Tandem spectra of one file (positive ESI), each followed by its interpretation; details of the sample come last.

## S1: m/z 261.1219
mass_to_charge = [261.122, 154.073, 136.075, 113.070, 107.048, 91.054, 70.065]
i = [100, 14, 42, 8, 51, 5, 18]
ann = ["C14H17N2O3+ precursor", "", "C8H10NO+", "C5H9N2O+", "C7H7O+", "C7H7+", "C4H8N+"]
-> Level 3: C14H16N2O3 | [M+H]+ | cyclo(tyrosyl-prolyl) or isomer | O=C1C(Cc2ccc(O)cc2)N=C(O)C2CCCN12. Compound class: Organic acids and derivatives / Carboxylic acids and derivatives. Eluted at 91 s.

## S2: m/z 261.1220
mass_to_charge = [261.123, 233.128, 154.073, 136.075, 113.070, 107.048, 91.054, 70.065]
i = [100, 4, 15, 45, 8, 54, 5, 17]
ann = ["C14H17N2O3+ precursor", "C13H17N2O2+ (loss of CO)", "", "C8H10NO+", "C5H9N2O+", "C7H7O+", "C7H7+", "C4H8N+"]
-> [M+H]+ of C14H16N2O3. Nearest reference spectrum cyclo(tyrosyl-prolyl), Oc1ccc(CC2N=C(O)C3CCCN3C2=O)cc1; the fit is partial, so an isomer is as likely. (Carboxylic acids and derivatives). Eluted at 92 s.

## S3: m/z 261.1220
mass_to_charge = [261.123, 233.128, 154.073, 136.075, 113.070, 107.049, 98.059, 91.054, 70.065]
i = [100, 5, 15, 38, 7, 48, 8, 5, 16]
ann = ["C14H17N2O3+ precursor", "C13H17N2O2+ (loss of CO)", "", "C8H10NO+ tyrosine immonium", "C5H9N2O+", "C7H7O+ hydroxybenzyl", "C5H8NO+", "", "C4H8N+ pyrrolinium (proline/pyrrolidine immonium)"]
-> Neutral formula C14H16N2O3 ([M+H]+); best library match cyclo(tyrosyl-prolyl), SMILES O=C1C(Cc2ccc(O)cc2)N=C(O)C2CCCN12. Belongs to Organic acids and derivatives / Carboxylic acids and derivatives. Eluted at 105 s.

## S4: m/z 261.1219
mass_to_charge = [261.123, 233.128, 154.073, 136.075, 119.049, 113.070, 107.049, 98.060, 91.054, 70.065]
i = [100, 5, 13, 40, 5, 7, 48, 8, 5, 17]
ann = ["C14H17N2O3+ precursor", "C13H17N2O2+ (loss of CO)", "", "C8H10NO+ tyrosine immonium", "C8H7O+", "C5H9N2O+", "C7H7O+ hydroxybenzyl", "C5H8NO+", "C7H7+ benzyl/tropylium", "C4H8N+ pyrrolinium (proline/pyrrolidine immonium)"]
-> Neutral formula C14H16N2O3 ([M+H]+); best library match cyclo(tyrosyl-prolyl), SMILES O=C1C(Cc2ccc(O)cc2)N=C(O)C2CCCN12. Compound class: Organic acids and derivatives > Carboxylic acids and derivatives. Eluted at 106 s.

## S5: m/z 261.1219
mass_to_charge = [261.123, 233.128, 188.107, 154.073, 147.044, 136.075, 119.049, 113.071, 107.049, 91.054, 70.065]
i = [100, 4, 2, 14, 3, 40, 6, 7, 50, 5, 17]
ann = ["C14H17N2O3+ precursor", "C13H17N2O2+ (loss of CO)", "C12H14NO+ (loss of C2H3NO2)", "", "C9H7O2+", "C8H10NO+ tyrosine immonium", "C8H7O+", "C5H9N2O+", "C7H7O+ hydroxybenzyl", "C7H7+ benzyl/tropylium", "C4H8N+ pyrrolinium (proline/pyrrolidine immonium)"]
-> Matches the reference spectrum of cyclo(tyrosyl-prolyl). Formula C14H16N2O3, ion [M+H]+, structure O=C1C(Cc2ccc(O)cc2)N=C(O)C2CCCN12. (Organic acids and derivatives / Carboxylic acids and derivatives). Eluted at 107 s.

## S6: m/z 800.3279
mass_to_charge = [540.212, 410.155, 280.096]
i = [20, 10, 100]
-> No annotation. Eluted at 116 s.

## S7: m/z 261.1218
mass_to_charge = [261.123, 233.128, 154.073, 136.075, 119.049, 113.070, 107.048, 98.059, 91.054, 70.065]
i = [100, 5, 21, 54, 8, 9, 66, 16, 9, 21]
ann = ["C14H17N2O3+ precursor", "C13H17N2O2+ (loss of CO)", "", "C8H10NO+ tyrosine immonium", "C8H7O+", "C5H9N2O+", "C7H7O+ hydroxybenzyl", "C5H8NO+", "C7H7+ benzyl/tropylium", "C4H8N+ pyrrolinium (proline/pyrrolidine immonium)"]
-> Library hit: cyclo(tyrosyl-prolyl); C14H16N2O3; [M+H]+; O=C1C(Cc2ccc(O)cc2)N=C(O)C2CCCN12. (Organic acids and derivatives / Carboxylic acids and derivatives). Eluted at 121 s.

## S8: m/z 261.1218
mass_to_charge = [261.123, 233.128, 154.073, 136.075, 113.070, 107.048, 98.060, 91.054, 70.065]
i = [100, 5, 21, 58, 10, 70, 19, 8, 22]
ann = ["C14H17N2O3+ precursor", "C13H17N2O2+ (loss of CO)", "", "C8H10NO+ tyrosine immonium", "C5H9N2O+", "C7H7O+ hydroxybenzyl", "C5H8NO+", "", "C4H8N+ pyrrolinium (proline/pyrrolidine immonium)"]
-> [M+H]+ of cyclo(tyrosyl-prolyl) (C14H16N2O3); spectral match. O=C1C(Cc2ccc(O)cc2)N=C(O)C2CCCN12 No standard was run, so an isomer is possible. Compound class: Organic acids and derivatives > Carboxylic acids and derivatives. Eluted at 123 s.

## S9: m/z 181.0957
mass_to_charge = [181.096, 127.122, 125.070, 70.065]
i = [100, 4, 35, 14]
ann = ["C9H13N2O2+ precursor", "", "C6H9N2O+ (loss of C3H4O)", "C4H8N+"]
-> Composition C9H13N2O2+; not identified further. Eluted at 173 s.

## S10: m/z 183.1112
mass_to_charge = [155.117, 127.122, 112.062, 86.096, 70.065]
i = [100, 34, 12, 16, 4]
ann = ["C8H15N2O+ (loss of CO)", "C7H15N2+ (loss of C2O2)", "", "C5H12N+ (loss of C4H3NO2)", "C4H8N+"]
-> Composition C9H15N2O2+; not identified further. Eluted at 206 s.
Candidates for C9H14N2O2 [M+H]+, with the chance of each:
Cyclo(dehydroala-Leu), C=C1NC(=O)C(CC(C)C)NC1=O, p=10%
other, p=90%

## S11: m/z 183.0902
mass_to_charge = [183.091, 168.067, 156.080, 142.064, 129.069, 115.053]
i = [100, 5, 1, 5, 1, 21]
ann = ["C12H11N2+ precursor", "", "C11H10N+ (loss of HCN)", "C10H8N+ (loss of C2H3N)", "", "C9H7+ (loss of C3H4N2)"]
-> Best structure, with high confidence: Harman, Cc1nccc2c1[nH]c1ccccc12 (C12H10N2, [M+H]+). Likely class: Harmala alkaloids. Eluted at 259 s.
Candidates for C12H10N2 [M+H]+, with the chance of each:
Harman, Cc1nccc2c1[nH]c1ccccc12, p=92%
other, p=8%

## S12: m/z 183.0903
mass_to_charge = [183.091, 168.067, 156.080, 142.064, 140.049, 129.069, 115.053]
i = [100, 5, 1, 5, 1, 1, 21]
ann = ["C12H11N2+ precursor", "", "C11H10N+ (loss of HCN)", "C10H8N+ (loss of C2H3N)", "", "", "C9H7+ (loss of C3H4N2)"]
-> Best structure, with high confidence: Harman, Cc1nccc2c1[nH]c1ccccc12 (C12H10N2, [M+H]+). Likely class: Harmala alkaloids. Eluted at 260 s.
Candidates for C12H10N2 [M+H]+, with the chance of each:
Harman, Cc1nccc2c1[nH]c1ccccc12, p=93%
other, p=7%

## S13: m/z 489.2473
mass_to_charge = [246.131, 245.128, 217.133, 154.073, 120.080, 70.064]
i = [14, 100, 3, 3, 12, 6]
ann = ["", "C14H17N2O2+", "", "", "C8H10N+", "C4H8N+"]
-> Composition C28H33N4O4+; not identified further. Likely class: Carboxylic acids and derivatives. Eluted at 273 s.

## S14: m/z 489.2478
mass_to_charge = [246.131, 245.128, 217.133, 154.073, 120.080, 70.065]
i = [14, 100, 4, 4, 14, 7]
ann = ["", "C14H17N2O2+", "C13H17N2O+", "", "C8H10N+", "C4H8N+"]
-> Composition C28H33N4O4+; not identified further. Likely class: Carboxylic acids and derivatives. Eluted at 274 s.

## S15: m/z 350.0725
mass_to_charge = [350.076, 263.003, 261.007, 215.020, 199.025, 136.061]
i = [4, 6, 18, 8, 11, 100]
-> Unknown. Eluted at 291 s.

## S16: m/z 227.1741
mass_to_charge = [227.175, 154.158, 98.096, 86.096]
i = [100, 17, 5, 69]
ann = ["C12H23N2O2+ precursor", "C10H20N+ (loss of C2H3NO2)", "C6H12N+", "C5H12N+"]
-> C12H23N2O2+; most likely C12H22N2O2 as [M+H]+. No structure assigned. Likely class: Carboxylic acids and derivatives. Eluted at 344 s.
Candidates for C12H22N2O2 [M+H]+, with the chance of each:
Cyclo(L-leucyl-leucyl), CC(C)CC1NC(=O)C(CC(C)C)NC1=O, p=39%
Cyclo-(Leu-Ile), CCC(C)C1N=C(O)C(CC(C)C)N=C1O, p=6%
other, p=55%

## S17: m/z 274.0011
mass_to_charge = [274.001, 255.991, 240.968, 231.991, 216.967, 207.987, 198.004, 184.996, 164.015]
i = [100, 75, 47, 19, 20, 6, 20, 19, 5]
ann = ["C10H12NO2S3+ precursor", "C10H10NOS3+ (loss of H2O)", "", "C8H10NOS3+ (loss of C2H2O)", "", "C9H6NOS2+ (loss of CH6OS)", "C8H8NOS2+ (loss of C2H4OS)", "", "C8H6NOS+"]
-> C10H11NO2S3, [M+H]+: 7-hydroxy-5,8-bis(methylsulanyl)-4H-1,4-benzothiazin-3-one or an isomer (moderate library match). CSc1cc(O)c(SC)c2c1NC(=O)CS2. (Organoheterocyclic compounds > Benzothiazines). Eluted at 398 s.

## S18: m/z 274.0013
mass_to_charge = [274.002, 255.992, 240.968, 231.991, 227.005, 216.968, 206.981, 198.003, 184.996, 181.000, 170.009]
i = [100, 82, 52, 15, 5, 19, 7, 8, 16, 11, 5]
ann = ["C10H12NO2S3+ precursor", "C10H10NOS3+ (loss of H2O)", "", "C8H10NOS3+ (loss of C2H2O)", "", "", "", "C8H8NOS2+ (loss of C2H4OS)", "", "", "C7H8NS2+"]
-> Level 3: C10H11NO2S3 | [M+H]+ | 7-hydroxy-5,8-bis(methylsulanyl)-4H-1,4-benzothiazin-3-one or isomer | CSc1cc(O)c(SC)c2c1NC(=O)CS2. Compound class: Organoheterocyclic compounds > Benzothiazines. Eluted at 399 s.

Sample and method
Sample origin: Burkholderia cenocepacia
Acquired on: impact II
Extract: ethyl acetate
Time: 24 h
Strain: C5424
Medium: LB
Treatment: untreated control
Study: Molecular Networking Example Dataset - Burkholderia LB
